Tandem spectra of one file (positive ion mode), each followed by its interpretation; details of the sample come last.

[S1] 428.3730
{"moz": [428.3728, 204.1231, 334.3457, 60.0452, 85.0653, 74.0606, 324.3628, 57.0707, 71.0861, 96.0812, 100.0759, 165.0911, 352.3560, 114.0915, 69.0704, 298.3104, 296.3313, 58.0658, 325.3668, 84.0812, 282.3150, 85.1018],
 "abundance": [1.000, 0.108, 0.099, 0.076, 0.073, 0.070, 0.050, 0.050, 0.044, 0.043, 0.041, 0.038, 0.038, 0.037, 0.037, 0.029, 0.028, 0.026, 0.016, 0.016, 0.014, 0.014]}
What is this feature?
Ion formula C25H50NO4+; adduct and structure open. Confidence 0.95. Elutes at 682 s.
Fragment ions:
- 428.3728 C25H50NO4+ precursor
- 324.3628 C22H46N+ (loss of C3H4O4)
- 298.3104 C19H40NO+ (loss of C6H10O3)
- 296.3313 C20H42N+ (loss of C5H8O4)
- 204.1231 C9H18NO4+
- 165.0911 C10H13O2+
- 114.0915 C6H12NO+
- 100.0759 C5H10NO+
- 96.0812 C6H10N+
- 85.1018 C6H13+
- 85.0653 C5H9O+
- 84.0812 C5H10N+
- 74.0606 C3H8NO+
- 71.0861 C5H11+
- 69.0704 C5H9+
- 60.0452 C2H6NO+
- 58.0658 C3H8N+
- 57.0707 C4H9+

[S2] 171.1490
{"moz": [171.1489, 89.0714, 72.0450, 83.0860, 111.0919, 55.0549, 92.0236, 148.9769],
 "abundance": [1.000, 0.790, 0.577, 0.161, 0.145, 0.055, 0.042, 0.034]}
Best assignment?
Ion C9H19N2O+, likely [M+H]+ of C9H18N2O; structure open. Confidence 0.92. Elutes at 682 s.
Structure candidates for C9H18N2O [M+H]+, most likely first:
- 3-Cyclohexyl-1,1-dimethylurea, CN(C)C(=O)NC1CCCCC1 (0.28)
- none of these (0.72)
Fragment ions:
- 171.1489 C9H19N2O+ precursor
- 111.0919 C6H11N2+ (loss of C3H8O)
- 89.0714 C3H9N2O+ (loss of C6H10)
- 83.0860 C6H11+ (loss of C3H8N2O)
- 72.0450 C3H6NO+ (loss of C6H13N)
- 55.0549 C4H7+ (loss of C5H12N2O)

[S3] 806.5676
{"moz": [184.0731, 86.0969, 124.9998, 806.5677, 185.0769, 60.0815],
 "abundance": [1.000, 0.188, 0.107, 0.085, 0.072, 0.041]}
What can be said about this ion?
Lipid: PC 38:6 (C46H80NO8P, [M+H]+). Elutes at 682 s.
Fragment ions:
- 806.5677 C46H81NO8P+ precursor
- 184.0731 C5H15NO4P+
- 124.9998 C2H6O4P+
- 86.0969 C5H12N+
- 60.0815 C3H10N+

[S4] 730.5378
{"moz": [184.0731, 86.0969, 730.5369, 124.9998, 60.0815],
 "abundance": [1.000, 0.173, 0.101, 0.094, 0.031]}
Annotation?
Level 3: PC 32:2 | C40H76NO8P | [M+H]+. Sum composition; the individual chains are not resolved. Elutes at 684 s.
Fragment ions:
- 730.5369 C40H77NO8P+ precursor
- 184.0731 C5H15NO4P+
- 124.9998 C2H6O4P+
- 86.0969 C5H12N+

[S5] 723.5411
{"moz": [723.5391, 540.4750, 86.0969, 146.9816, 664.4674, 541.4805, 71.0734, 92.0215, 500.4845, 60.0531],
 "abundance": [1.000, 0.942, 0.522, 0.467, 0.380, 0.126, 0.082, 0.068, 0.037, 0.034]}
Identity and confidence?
Lipid SM 34:2;O2 (C39H77N2O6P, [M+Na]+); chains and positions are not fixed. Confidence 0.97. Elutes at 685 s.
Fragment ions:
- 723.5391 C39H77N2NaO6P+ precursor
- 664.4674 C36H68NNaO6P+ (loss of C3H9N)
- 540.4750 C34H63NNaO2+ (loss of C5H14NO4P)
- 146.9816 C2H5NaO4P+
- 86.0969 C5H12N+

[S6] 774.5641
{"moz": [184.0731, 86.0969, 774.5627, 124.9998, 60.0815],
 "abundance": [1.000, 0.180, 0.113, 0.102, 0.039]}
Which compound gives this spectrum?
Ion formula C42H81NO9P+; adduct and structure open. Class: Glycerophospholipids. Confidence 0.95. Elutes at 686 s.
Fragment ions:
- 774.5627 C42H81NO9P+ precursor
- 184.0731 C5H15NO4P+
- 124.9998 C2H6O4P+
- 86.0969 C5H12N+

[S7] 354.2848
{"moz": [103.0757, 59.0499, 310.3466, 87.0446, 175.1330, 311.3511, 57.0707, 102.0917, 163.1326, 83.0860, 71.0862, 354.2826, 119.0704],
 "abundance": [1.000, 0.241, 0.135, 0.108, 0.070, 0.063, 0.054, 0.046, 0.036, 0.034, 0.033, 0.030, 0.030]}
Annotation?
Ion C17H40NO6+, likely [M+NH4]+ of C17H36O6; structure open. Confidence 0.93. Elutes at 686 s.
Structure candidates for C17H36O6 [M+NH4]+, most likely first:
- CCCCOCCOCCOCOCCOCCOCCCC (0.42)
- none of these (0.58)
Fragment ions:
- 354.2826 C17H40NO6+ precursor
- 175.1330 C9H19O3+ (loss of C8H21NO3)
- 103.0757 C5H11O2+
- 87.0446 C4H7O2+
- 59.0499 C3H7O+
- 57.0707 C4H9+

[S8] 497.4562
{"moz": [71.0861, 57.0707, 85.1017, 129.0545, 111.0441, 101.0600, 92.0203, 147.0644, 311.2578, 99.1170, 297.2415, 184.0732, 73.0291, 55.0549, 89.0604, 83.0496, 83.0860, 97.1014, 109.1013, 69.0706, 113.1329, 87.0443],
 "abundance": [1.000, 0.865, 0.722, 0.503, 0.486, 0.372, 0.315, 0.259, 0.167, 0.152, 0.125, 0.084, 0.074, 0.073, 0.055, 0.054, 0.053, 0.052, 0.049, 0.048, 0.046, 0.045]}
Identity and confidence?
Ion formula C31H61O4+; adduct and structure open. Class: Fatty Acyls. Confidence 0.99. Elutes at 688 s.
Fragment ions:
- 311.2578 C19H35O3+ (loss of C12H26O)
- 129.0545 C6H9O3+
- 113.1329 C8H17+
- 111.0441 C6H7O2+
- 109.1013 C8H13+
- 101.0600 C5H9O2+
- 99.1170 C7H15+
- 97.1014 C7H13+
- 87.0443 C4H7O2+
- 85.1017 C6H13+
- 83.0860 C6H11+
- 83.0496 C5H7O+
- 73.0291 C3H5O2+
- 71.0861 C5H11+
- 69.0706 C5H9+
- 57.0707 C4H9+
- 55.0549 C4H7+

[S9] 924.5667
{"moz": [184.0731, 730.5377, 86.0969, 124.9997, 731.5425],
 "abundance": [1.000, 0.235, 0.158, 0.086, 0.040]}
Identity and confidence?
No annotation. Elutes at 688 s.

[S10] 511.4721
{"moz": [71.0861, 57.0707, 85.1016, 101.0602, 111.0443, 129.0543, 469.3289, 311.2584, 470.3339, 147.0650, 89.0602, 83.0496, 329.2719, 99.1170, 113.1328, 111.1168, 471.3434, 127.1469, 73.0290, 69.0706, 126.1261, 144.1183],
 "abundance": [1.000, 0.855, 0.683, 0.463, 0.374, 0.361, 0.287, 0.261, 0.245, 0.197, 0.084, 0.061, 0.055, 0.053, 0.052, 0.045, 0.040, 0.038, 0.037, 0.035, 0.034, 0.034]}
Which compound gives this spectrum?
Ion formula C32H63O4+; adduct and structure open. Confidence 0.99. Elutes at 690 s.
Fragment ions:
- 311.2584 C19H35O3+
- 147.0650 C6H11O4+
- 129.0543 C6H9O3+
- 113.1328 C8H17+
- 111.1168 C8H15+
- 111.0443 C6H7O2+
- 101.0602 C5H9O2+
- 99.1170 C7H15+
- 85.1016 C6H13+
- 83.0496 C5H7O+
- 71.0861 C5H11+
- 57.0707 C4H9+

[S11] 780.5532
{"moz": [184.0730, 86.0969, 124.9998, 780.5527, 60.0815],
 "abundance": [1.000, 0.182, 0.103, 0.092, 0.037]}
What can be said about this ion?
phosphatidylcholine; PC 36:5; C44H78NO8P; [M+H]+. Elutes at 691 s.
Fragment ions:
- 780.5527 C44H79NO8P+ precursor
- 184.0730 C5H15NO4P+
- 124.9998 C2H6O4P+
- 86.0969 C5H12N+

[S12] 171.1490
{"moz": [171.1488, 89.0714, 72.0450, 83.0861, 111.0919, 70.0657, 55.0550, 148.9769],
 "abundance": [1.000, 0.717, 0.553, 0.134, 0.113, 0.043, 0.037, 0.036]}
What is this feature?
Ion C9H19N2O+, likely [M+H]+ of C9H18N2O; structure open. Confidence 0.92. Elutes at 691 s.
Structure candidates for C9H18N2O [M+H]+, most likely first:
- 3-Cyclohexyl-1,1-dimethylurea, CN(C)C(=O)NC1CCCCC1 (0.28)
- none of these (0.72)
Fragment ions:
- 171.1488 C9H19N2O+ precursor
- 111.0919 C6H11N2+ (loss of C3H8O)
- 89.0714 C3H9N2O+ (loss of C6H10)
- 83.0861 C6H11+ (loss of C3H8N2O)
- 72.0450 C3H6NO+ (loss of C6H13N)
- 70.0657 C4H8N+ (loss of C5H11NO)
- 55.0550 C4H7+ (loss of C5H12N2O)

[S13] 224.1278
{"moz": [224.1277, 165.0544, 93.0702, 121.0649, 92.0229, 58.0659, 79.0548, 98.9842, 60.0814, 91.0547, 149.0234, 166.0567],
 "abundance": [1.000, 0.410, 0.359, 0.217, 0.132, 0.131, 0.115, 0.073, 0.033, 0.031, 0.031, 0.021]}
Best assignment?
Ion formula C12H18NO3+; adduct and structure open. Confidence 1.00. Elutes at 693 s.
Structure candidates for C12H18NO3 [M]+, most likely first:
- tyrosine betaine, C[N+](C)(C)C(Cc1ccc(O)cc1)C(=O)O (0.10)
- C[N+](C)(C)CC(OC(=O)O)c1ccccc1 (in silico) (0.05)
- none of these (0.85)
Fragment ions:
- 224.1277 C12H18NO3+ precursor
- 165.0544 C9H9O3+ (loss of C3H9N)
- 121.0649 C8H9O+ (loss of C4H9NO2)
- 93.0702 C7H9+ (loss of C5H9NO3)
- 91.0547 C7H7+ (loss of C5H11NO3)
- 79.0548 C6H7+ (loss of C6H11NO3)
- 60.0814 C3H10N+ (loss of C9H8O3)
- 58.0659 C3H8N+ (loss of C9H10O3)

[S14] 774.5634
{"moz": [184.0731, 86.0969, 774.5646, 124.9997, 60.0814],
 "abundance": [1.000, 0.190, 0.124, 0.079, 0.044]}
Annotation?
Ion formula C42H81NO9P+; adduct and structure open. Class: Glycerophospholipids. Confidence 0.95. Elutes at 695 s.
Fragment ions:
- 774.5646 C42H81NO9P+ precursor
- 184.0731 C5H15NO4P+
- 124.9997 C2H6O4P+
- 86.0969 C5H12N+
- 60.0814 C3H10N+

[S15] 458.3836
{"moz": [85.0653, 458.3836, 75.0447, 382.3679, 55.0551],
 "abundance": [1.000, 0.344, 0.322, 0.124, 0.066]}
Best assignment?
Tentative composition C26H52NO5+. Confidence 0.80. Elutes at 695 s.
Fragment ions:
- 458.3836 C26H52NO5+ precursor
- 382.3679 C24H48NO2+ (loss of C2H4O3)
- 85.0653 C5H9O+
- 75.0447 C3H7O2+
- 55.0551 C4H7+

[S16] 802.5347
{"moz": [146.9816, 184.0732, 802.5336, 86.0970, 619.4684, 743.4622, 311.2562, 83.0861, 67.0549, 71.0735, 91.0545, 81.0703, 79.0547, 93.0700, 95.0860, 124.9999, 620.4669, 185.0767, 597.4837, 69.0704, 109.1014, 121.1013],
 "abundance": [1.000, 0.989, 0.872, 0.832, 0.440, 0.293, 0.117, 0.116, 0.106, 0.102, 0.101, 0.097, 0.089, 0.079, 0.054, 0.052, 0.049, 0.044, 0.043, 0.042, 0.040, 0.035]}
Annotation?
Ion formula C44H78NNaO8P+; adduct and structure open. Confidence 0.97. Elutes at 696 s.
Fragment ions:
- 802.5336 C44H78NNaO8P+ precursor
- 743.4622 C41H69NaO8P+ (loss of C3H9N)
- 619.4684 C32H69NaO7P+ (loss of C12H9NO)
- 311.2562 C17H36NaO3+
- 146.9816 C2H5NaO4P+
- 109.1014 C8H13+
- 95.0860 C7H11+
- 93.0700 C7H9+
- 91.0545 C7H7+
- 86.0970 C5H12N+
- 83.0861 C6H11+
- 81.0703 C6H9+
- 79.0547 C6H7+
- 69.0704 C5H9+
- 67.0549 C5H7+

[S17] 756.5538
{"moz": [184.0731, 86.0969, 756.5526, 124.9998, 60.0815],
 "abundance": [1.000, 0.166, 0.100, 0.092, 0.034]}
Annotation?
[M+H]+ of PC 34:3, C42H78NO8P (rule-based lipid annotation). Sum composition; the individual chains are not resolved. Elutes at 699 s.
Fragment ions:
- 756.5526 C42H79NO8P+ precursor
- 184.0731 C5H15NO4P+
- 124.9998 C2H6O4P+
- 86.0969 C5H12N+

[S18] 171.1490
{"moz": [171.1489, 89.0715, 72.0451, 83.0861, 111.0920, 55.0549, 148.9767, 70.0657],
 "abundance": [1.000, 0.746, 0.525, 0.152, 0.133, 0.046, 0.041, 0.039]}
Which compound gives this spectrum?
Ion C9H19N2O+, likely [M+H]+ of C9H18N2O; structure open. Confidence 0.92. Elutes at 700 s.
Structure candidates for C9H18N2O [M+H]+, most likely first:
- 3-Cyclohexyl-1,1-dimethylurea, CN(C)C(=O)NC1CCCCC1 (0.28)
- none of these (0.72)
Fragment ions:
- 171.1489 C9H19N2O+ precursor
- 111.0920 C6H11N2+ (loss of C3H8O)
- 89.0715 C3H9N2O+ (loss of C6H10)
- 83.0861 C6H11+ (loss of C3H8N2O)
- 72.0451 C3H6NO+ (loss of C6H13N)
- 70.0657 C4H8N+ (loss of C5H11NO)
- 55.0549 C4H7+ (loss of C5H12N2O)

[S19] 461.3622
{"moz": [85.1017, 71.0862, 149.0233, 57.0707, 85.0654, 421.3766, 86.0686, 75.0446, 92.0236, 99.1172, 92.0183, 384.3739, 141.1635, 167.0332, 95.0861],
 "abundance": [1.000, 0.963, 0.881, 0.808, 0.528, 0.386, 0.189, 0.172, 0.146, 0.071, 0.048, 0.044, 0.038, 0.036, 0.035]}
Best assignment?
Ion C29H49O4+, likely [M+H]+ of C29H48O4; structure open. Confidence 0.96. Elutes at 700 s.
Fragment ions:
- 149.0233 C8H5O3+
- 99.1172 C7H15+
- 85.1017 C6H13+
- 85.0654 C5H9O+
- 75.0446 C3H7O2+
- 71.0862 C5H11+
- 57.0707 C4H9+

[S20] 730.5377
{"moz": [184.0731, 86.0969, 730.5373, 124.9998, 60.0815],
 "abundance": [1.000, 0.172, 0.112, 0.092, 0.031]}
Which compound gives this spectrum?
PC 32:2, C40H76NO8P, [M+H]+; phosphatidylcholine by its class-specific fragments. Elutes at 701 s.
Fragment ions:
- 730.5373 C40H77NO8P+ precursor
- 184.0731 C5H15NO4P+
- 124.9998 C2H6O4P+
- 86.0969 C5H12N+

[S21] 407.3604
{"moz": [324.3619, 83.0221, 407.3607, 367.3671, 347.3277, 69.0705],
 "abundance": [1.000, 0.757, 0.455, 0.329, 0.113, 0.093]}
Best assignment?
Unassigned. Elutes at 702 s.

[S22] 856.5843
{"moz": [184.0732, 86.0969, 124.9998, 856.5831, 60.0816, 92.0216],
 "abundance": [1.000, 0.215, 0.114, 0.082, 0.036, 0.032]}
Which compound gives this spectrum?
Level 3: PC 42:9 | C50H82NO8P | [M+H]+. Sum composition; the individual chains are not resolved. Elutes at 703 s.
Fragment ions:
- 856.5831 C50H83NO8P+ precursor
- 184.0732 C5H15NO4P+
- 124.9998 C2H6O4P+
- 86.0969 C5H12N+

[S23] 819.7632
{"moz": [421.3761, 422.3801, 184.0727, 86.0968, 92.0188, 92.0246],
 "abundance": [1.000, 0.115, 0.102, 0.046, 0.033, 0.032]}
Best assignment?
Unassigned. Elutes at 703 s.

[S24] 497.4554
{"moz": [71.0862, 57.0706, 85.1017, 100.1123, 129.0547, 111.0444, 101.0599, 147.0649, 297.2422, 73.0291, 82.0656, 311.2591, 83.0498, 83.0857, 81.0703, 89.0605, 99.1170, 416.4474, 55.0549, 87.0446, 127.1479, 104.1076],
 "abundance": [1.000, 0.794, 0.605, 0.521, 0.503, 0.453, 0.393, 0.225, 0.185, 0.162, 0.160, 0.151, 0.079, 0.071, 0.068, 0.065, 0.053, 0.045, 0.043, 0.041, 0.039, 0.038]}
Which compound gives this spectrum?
Ion formula C31H61O4+; adduct and structure open. Confidence 0.99. Elutes at 703 s.
Fragment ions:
- 311.2591 C19H35O3+ (loss of C12H26O)
- 297.2422 C18H33O3+
- 147.0649 C6H11O4+
- 129.0547 C6H9O3+
- 111.0444 C6H7O2+
- 101.0599 C5H9O2+
- 99.1170 C7H15+
- 87.0446 C4H7O2+
- 85.1017 C6H13+
- 83.0857 C6H11+
- 83.0498 C5H7O+
- 81.0703 C6H9+
- 73.0291 C3H5O2+
- 71.0862 C5H11+
- 57.0706 C4H9+
- 55.0549 C4H7+

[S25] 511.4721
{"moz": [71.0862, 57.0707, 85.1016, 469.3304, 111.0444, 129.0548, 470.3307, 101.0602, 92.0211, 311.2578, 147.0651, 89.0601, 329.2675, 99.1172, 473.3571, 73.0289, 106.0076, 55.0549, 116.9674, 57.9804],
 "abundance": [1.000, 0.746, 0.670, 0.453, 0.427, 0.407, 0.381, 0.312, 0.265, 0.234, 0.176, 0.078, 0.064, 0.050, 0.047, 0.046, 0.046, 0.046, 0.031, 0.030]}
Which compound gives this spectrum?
Ion formula C32H63O4+; adduct and structure open. Class: Fatty Acyls. Confidence 0.99. Elutes at 704 s.
Fragment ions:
- 311.2578 C19H35O3+
- 147.0651 C6H11O4+
- 129.0548 C6H9O3+
- 111.0444 C6H7O2+
- 101.0602 C5H9O2+
- 99.1172 C7H15+
- 85.1016 C6H13+
- 73.0289 C3H5O2+
- 71.0862 C5H11+
- 57.0707 C4H9+
- 55.0549 C4H7+

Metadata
Organism: Homo sapiens
Instrument: Q-Exactive MS
Study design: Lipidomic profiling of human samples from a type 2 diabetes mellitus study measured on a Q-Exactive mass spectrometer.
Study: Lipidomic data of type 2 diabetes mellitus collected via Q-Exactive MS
